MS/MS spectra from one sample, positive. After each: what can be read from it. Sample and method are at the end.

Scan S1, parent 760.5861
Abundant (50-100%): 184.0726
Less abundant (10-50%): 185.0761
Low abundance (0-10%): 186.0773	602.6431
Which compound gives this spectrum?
C42H83NO8P+; most likely C42H82NO8P as [M+H]+. No structure assigned. Likely class: Glycerophospholipids. Estimated probability 0.98. Retention time: 2900 s.
Peaks:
  m/z 184.0726 C5H15NO4P+

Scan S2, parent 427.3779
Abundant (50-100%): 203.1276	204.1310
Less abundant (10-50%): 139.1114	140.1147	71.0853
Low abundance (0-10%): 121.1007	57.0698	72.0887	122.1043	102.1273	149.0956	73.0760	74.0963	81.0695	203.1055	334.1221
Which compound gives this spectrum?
C26H51O4+; most likely C26H50O4 as [M+H]+. No structure assigned. Likely class: Fatty Acyls. Estimated probability 0.99. Retention time: 2919 s.
Possible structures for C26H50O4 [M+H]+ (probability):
  bis (2ethylhexyl) sebacate, CCCCC(CC)COC(=O)CCCCCCCCC(=O)OCC(CC)CCCC (0.30)
  Dioctyl sebacate, CCCCCCCCOC(=O)CCCCCCCCC(=O)OCCCCCCCC (0.18)
  bis(6-methylheptyl) decanedioate, CC(C)CCCCCOC(=O)CCCCCCCCC(=O)OCCCCCC(C)C (0.05)
  bis(2-ethylhexyl) 2-ethyloctanedioate, CCCCC(CC)COC(=O)CCCCCC(CC)C(=O)OCC(CC)CCCC (0.04)
  something else (0.43)
Peaks:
  m/z 57.0698 C4H9+
  m/z 71.0853 C5H11+
  m/z 121.1007 C9H13+
  m/z 139.1114 C9H15O+
  m/z 203.1276 C10H19O4+

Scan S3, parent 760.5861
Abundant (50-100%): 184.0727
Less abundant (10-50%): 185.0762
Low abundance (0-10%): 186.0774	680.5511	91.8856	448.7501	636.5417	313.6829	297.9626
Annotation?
phosphatidylcholine; PC 34:1; C42H82NO8P; [M+H]+. Retention time: 2888 s.
Peaks:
  m/z 184.0727 C5H15NO4P+

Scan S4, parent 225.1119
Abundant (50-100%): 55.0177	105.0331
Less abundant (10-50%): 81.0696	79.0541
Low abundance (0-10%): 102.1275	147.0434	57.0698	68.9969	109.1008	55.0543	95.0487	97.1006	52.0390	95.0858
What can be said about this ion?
C12H17O4+; most likely C12H16O4 as [M+H]+. No structure assigned. Estimated probability 0.93. Retention time: 2883 s.
Possible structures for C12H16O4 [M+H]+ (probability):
  (2-prop-2-enoyloxycyclohexyl) prop-2-enoate, C=CC(=O)OC1CCCCC1OC(=O)C=C (0.10)
  (4-prop-2-enoyloxycyclohexyl) prop-2-enoate, C=CC(=O)OC1CCC(OC(=O)C=C)CC1 (0.08)
  (3-prop-2-enoyloxycyclohexyl) prop-2-enoate, C=CC(=O)OC1CCCC(OC(=O)C=C)C1 (0.03)
  something else (0.79)
Peaks:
  m/z 55.0177 C3H3O+
  m/z 57.0698 C4H9+
  m/z 68.9969 C3HO2+
  m/z 79.0541 C6H7+
  m/z 81.0696 C6H9+
  m/z 105.0331 C7H5O+
  m/z 147.0434 C9H7O2+ loss of C3H10O2

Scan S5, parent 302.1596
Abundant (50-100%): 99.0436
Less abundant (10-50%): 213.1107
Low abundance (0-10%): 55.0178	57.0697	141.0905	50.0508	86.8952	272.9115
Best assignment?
C14H24NO6+; most likely C14H20O6 as [M+NH4]+. No structure assigned. Estimated probability 0.96. Retention time: 2885 s.
Peaks:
  m/z 55.0178 C3H3O+
  m/z 57.0697 C4H9+
  m/z 99.0436 C5H7O2+
  m/z 141.0905 C8H13O2+
  m/z 213.1107 C11H17O4+ loss of C3H7NO2

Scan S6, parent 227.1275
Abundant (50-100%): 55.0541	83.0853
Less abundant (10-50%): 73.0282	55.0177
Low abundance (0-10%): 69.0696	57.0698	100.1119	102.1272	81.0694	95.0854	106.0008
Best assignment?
C12H19O4+; most likely C12H18O4 as [M+H]+. No structure assigned. Estimated probability 0.98. Retention time: 2899 s.
Possible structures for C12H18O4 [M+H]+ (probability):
  1,6-Bis(acryloyloxy)hexane, C=CC(=O)OCCCCCCOC(=O)C=C (0.49)
  (3-methyl-5-prop-2-enoyloxypentyl) prop-2-enoate, C=CC(=O)OCCC(C)CCOC(=O)C=C (0.07)
  2-prop-2-enoyloxyhexyl prop-2-enoate, C=CC(=O)OCC(CCCC)OC(=O)C=C (0.04)
  5-prop-2-enoyloxyhexyl prop-2-enoate, C=CC(=O)OCCCCC(C)OC(=O)C=C (0.04)
  something else (0.36)
Peaks:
  m/z 55.0177 C3H3O+
  m/z 55.0541 C4H7+
  m/z 73.0282 C3H5O2+
  m/z 83.0853 C6H11+

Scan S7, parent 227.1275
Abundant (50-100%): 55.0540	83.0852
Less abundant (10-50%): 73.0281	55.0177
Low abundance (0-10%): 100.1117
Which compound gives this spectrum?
C12H19O4+; most likely C12H18O4 as [M+H]+. No structure assigned. Estimated probability 0.99. Retention time: 2912 s.
Possible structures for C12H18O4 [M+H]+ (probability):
  1,6-Bis(acryloyloxy)hexane, C=CC(=O)OCCCCCCOC(=O)C=C (0.49)
  (3-methyl-5-prop-2-enoyloxypentyl) prop-2-enoate, C=CC(=O)OCCC(C)CCOC(=O)C=C (0.07)
  2-prop-2-enoyloxyhexyl prop-2-enoate, C=CC(=O)OCC(CCCC)OC(=O)C=C (0.04)
  5-prop-2-enoyloxyhexyl prop-2-enoate, C=CC(=O)OCCCCC(C)OC(=O)C=C (0.04)
  something else (0.36)
Peaks:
  m/z 55.0177 C3H3O+
  m/z 55.0540 C4H7+
  m/z 73.0281 C3H5O2+
  m/z 83.0852 C6H11+

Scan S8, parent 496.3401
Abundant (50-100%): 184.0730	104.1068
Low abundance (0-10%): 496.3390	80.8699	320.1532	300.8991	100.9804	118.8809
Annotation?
Level 3: LPC 16:0 | C24H50NO7P | [M+H]+. Branching and the place of the chain on the backbone are not determined. Retention time: 2921 s.
Peaks:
  m/z 104.1068 C5H14NO+
  m/z 184.0730 C5H15NO4P+
  m/z 496.3390 C24H51NO7P+ (precursor)

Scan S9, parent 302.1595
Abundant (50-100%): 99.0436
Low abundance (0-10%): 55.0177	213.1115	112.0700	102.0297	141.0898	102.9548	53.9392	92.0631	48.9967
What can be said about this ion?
C14H24NO6+; most likely C14H20O6 as [M+NH4]+. No structure assigned. Estimated probability 0.96. Retention time: 2922 s.
Peaks:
  m/z 55.0177 C3H3O+
  m/z 99.0436 C5H7O2+
  m/z 213.1115 C11H17O4+ loss of C3H7NO2

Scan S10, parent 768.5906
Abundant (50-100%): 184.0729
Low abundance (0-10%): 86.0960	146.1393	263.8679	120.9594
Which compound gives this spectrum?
Lipid: PC O-36:4 (C44H82NO7P, [M+H]+). Retention time: 2891 s.
Peaks:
  m/z 86.0960 C5H12N+
  m/z 184.0729 C5H15NO4P+

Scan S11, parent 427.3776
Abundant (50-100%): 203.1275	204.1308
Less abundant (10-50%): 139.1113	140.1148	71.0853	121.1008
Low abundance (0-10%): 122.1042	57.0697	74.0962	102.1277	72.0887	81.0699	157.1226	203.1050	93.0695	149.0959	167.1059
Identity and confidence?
C26H51O4+; most likely C26H50O4 as [M+H]+. No structure assigned. Likely class: Fatty Acyls. Estimated probability 0.99. Retention time: 2906 s.
Possible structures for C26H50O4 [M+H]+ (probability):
  bis (2ethylhexyl) sebacate, CCCCC(CC)COC(=O)CCCCCCCCC(=O)OCC(CC)CCCC (0.30)
  Dioctyl sebacate, CCCCCCCCOC(=O)CCCCCCCCC(=O)OCCCCCCCC (0.18)
  bis(6-methylheptyl) decanedioate, CC(C)CCCCCOC(=O)CCCCCCCCC(=O)OCCCCCC(C)C (0.05)
  bis(2-ethylhexyl) 2-ethyloctanedioate, CCCCC(CC)COC(=O)CCCCCC(CC)C(=O)OCC(CC)CCCC (0.04)
  something else (0.43)
Peaks:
  m/z 57.0697 C4H9+
  m/z 71.0853 C5H11+
  m/z 121.1008 C9H13+
  m/z 139.1113 C9H15O+
  m/z 203.1275 C10H19O4+

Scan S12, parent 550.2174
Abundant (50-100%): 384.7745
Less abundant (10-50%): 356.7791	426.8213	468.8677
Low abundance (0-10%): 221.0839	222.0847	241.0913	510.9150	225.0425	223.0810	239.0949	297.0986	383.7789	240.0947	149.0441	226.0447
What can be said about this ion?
Not annotated. Retention time: 2903 s.

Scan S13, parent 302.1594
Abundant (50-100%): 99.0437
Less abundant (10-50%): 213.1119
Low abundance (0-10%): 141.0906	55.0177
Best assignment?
C14H24NO6+; most likely C14H20O6 as [M+NH4]+. No structure assigned. Estimated probability 0.97. Retention time: 2910 s.
Peaks:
  m/z 55.0177 C3H3O+
  m/z 99.0437 C5H7O2+
  m/z 141.0906 C8H13O2+
  m/z 213.1119 C11H17O4+ loss of C3H7NO2

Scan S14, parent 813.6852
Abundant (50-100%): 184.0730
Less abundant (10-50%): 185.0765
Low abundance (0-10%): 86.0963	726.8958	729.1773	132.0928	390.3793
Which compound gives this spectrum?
sphingomyelin; SM 42:2;O2; C47H93N2O6P; [M+H]+. Sum composition; the individual chains are not resolved. Retention time: 2916 s.
Peaks:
  m/z 184.0730 C5H15NO4P+

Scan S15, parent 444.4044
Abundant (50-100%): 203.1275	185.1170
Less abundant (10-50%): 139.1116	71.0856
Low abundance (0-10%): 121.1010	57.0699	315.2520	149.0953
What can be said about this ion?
Ion formula C26H54NO4+; adduct and structure open. Likely class: Fatty Acyls. Estimated probability 1.00. Retention time: 2898 s.
Peaks:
  m/z 57.0699 C4H9+
  m/z 71.0856 C5H11+
  m/z 121.1010 C9H13+
  m/z 139.1116 C9H15O+
  m/z 185.1170 C10H17O3+
  m/z 203.1275 C10H19O4+

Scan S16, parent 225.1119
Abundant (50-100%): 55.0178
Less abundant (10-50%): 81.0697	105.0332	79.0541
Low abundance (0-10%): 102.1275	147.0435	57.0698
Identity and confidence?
C12H17O4+; most likely C12H16O4 as [M+H]+. No structure assigned. Estimated probability 0.93. Retention time: 2912 s.
Possible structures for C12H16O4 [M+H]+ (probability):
  (2-prop-2-enoyloxycyclohexyl) prop-2-enoate, C=CC(=O)OC1CCCCC1OC(=O)C=C (0.10)
  (4-prop-2-enoyloxycyclohexyl) prop-2-enoate, C=CC(=O)OC1CCC(OC(=O)C=C)CC1 (0.08)
  (3-prop-2-enoyloxycyclohexyl) prop-2-enoate, C=CC(=O)OC1CCCC(OC(=O)C=C)C1 (0.03)
  something else (0.79)
Peaks:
  m/z 55.0178 C3H3O+
  m/z 79.0541 C6H7+
  m/z 81.0697 C6H9+
  m/z 105.0332 C7H5O+

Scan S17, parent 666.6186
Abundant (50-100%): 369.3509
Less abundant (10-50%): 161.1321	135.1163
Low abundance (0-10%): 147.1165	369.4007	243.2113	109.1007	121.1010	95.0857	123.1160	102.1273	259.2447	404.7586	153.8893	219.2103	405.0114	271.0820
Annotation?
Level 3: CE 18:2 | C45H76O2 | [M+NH4]+. Retention time: 2908 s.
Peaks:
  m/z 95.0857 C7H11+
  m/z 102.1273 C6H16N+
  m/z 109.1007 C8H13+
  m/z 121.1010 C9H13+
  m/z 123.1160 C9H15+
  m/z 135.1163 C10H15+
  m/z 147.1165 C11H15+
  m/z 161.1321 C12H17+
  m/z 219.2103 C16H27+
  m/z 369.3509 C27H45+

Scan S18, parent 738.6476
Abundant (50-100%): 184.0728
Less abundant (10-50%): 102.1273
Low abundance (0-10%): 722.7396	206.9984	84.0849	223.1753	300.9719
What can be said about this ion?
Not annotated. Retention time: 2892 s.

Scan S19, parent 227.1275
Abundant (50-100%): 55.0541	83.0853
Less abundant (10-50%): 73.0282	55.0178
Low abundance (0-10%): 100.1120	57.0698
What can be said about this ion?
C12H19O4+; most likely C12H18O4 as [M+H]+. No structure assigned. Estimated probability 0.99. Retention time: 2883 s.
Possible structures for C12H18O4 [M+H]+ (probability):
  1,6-Bis(acryloyloxy)hexane, C=CC(=O)OCCCCCCOC(=O)C=C (0.49)
  (3-methyl-5-prop-2-enoyloxypentyl) prop-2-enoate, C=CC(=O)OCCC(C)CCOC(=O)C=C (0.07)
  2-prop-2-enoyloxyhexyl prop-2-enoate, C=CC(=O)OCC(CCCC)OC(=O)C=C (0.04)
  5-prop-2-enoyloxyhexyl prop-2-enoate, C=CC(=O)OCCCCC(C)OC(=O)C=C (0.04)
  something else (0.36)
Peaks:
  m/z 55.0178 C3H3O+
  m/z 55.0541 C4H7+
  m/z 73.0282 C3H5O2+
  m/z 83.0853 C6H11+

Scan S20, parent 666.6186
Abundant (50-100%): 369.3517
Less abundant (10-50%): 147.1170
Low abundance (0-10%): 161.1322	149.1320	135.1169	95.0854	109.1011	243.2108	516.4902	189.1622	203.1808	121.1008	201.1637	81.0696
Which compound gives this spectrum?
[M+NH4]+ of CE 18:2, C45H76O2 (rule-based lipid annotation). Retention time: 2892 s.
Peaks:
  m/z 95.0854 C7H11+
  m/z 109.1011 C8H13+
  m/z 135.1169 C10H15+
  m/z 147.1170 C11H15+
  m/z 149.1320 C11H17+
  m/z 161.1322 C12H17+
  m/z 243.2108 C18H27+
  m/z 369.3517 C27H45+

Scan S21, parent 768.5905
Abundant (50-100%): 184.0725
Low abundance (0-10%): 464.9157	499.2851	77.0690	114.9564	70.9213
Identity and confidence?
[M+H]+ of PC O-36:4, C44H82NO7P (rule-based lipid annotation). Only the total of carbons and double bonds is known. Retention time: 2903 s.
Peaks:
  m/z 184.0725 C5H15NO4P+

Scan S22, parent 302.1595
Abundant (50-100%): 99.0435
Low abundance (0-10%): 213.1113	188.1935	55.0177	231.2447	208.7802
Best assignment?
C14H24NO6+; most likely C14H20O6 as [M+NH4]+. No structure assigned. Estimated probability 0.96. Retention time: 2898 s.
Peaks:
  m/z 55.0177 C3H3O+
  m/z 99.0435 C5H7O2+
  m/z 213.1113 C11H17O4+ loss of C3H7NO2

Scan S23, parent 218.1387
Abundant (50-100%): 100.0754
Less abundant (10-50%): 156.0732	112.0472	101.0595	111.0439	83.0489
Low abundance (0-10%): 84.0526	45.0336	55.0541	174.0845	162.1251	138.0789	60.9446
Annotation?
Ion formula C10H20NO4+; adduct and structure open. Estimated probability 1.00. Retention time: 2916 s.
Peaks:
  m/z 45.0336 C2H5O+
  m/z 55.0541 C4H7+
  m/z 83.0489 C5H7O+
  m/z 100.0754 C5H10NO+
  m/z 101.0595 C5H9O2+
  m/z 111.0439 C6H7O2+

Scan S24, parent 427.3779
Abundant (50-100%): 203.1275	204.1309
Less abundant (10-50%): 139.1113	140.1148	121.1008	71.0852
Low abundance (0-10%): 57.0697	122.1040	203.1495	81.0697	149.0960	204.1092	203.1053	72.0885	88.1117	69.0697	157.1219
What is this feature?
C26H51O4+; most likely C26H50O4 as [M+H]+. No structure assigned. Likely class: Fatty Acyls. Estimated probability 0.99. Retention time: 2892 s.
Possible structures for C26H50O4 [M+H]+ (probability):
  bis (2ethylhexyl) sebacate, CCCCC(CC)COC(=O)CCCCCCCCC(=O)OCC(CC)CCCC (0.30)
  Dioctyl sebacate, CCCCCCCCOC(=O)CCCCCCCCC(=O)OCCCCCCCC (0.18)
  bis(6-methylheptyl) decanedioate, CC(C)CCCCCOC(=O)CCCCCCCCC(=O)OCCCCCC(C)C (0.05)
  bis(2-ethylhexyl) 2-ethyloctanedioate, CCCCC(CC)COC(=O)CCCCCC(CC)C(=O)OCC(CC)CCCC (0.04)
  something else (0.43)
Peaks:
  m/z 57.0697 C4H9+
  m/z 71.0852 C5H11+
  m/z 121.1008 C9H13+
  m/z 139.1113 C9H15O+
  m/z 203.1275 C10H19O4+

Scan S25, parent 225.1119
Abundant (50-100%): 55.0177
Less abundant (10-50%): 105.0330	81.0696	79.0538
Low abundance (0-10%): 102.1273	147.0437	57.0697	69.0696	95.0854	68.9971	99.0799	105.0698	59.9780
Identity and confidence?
C12H17O4+; most likely C12H16O4 as [M+H]+. No structure assigned. Estimated probability 0.93. Retention time: 2897 s.
Possible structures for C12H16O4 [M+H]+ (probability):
  (2-prop-2-enoyloxycyclohexyl) prop-2-enoate, C=CC(=O)OC1CCCCC1OC(=O)C=C (0.10)
  (4-prop-2-enoyloxycyclohexyl) prop-2-enoate, C=CC(=O)OC1CCC(OC(=O)C=C)CC1 (0.08)
  (3-prop-2-enoyloxycyclohexyl) prop-2-enoate, C=CC(=O)OC1CCCC(OC(=O)C=C)C1 (0.03)
  something else (0.79)
Peaks:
  m/z 55.0177 C3H3O+
  m/z 57.0697 C4H9+
  m/z 79.0538 C6H7+
  m/z 81.0696 C6H9+
  m/z 105.0330 C7H5O+
  m/z 147.0437 C9H7O2+ loss of C3H10O2

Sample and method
Species: Homo sapiens
MS platform: Orbitrap Eclipse
Study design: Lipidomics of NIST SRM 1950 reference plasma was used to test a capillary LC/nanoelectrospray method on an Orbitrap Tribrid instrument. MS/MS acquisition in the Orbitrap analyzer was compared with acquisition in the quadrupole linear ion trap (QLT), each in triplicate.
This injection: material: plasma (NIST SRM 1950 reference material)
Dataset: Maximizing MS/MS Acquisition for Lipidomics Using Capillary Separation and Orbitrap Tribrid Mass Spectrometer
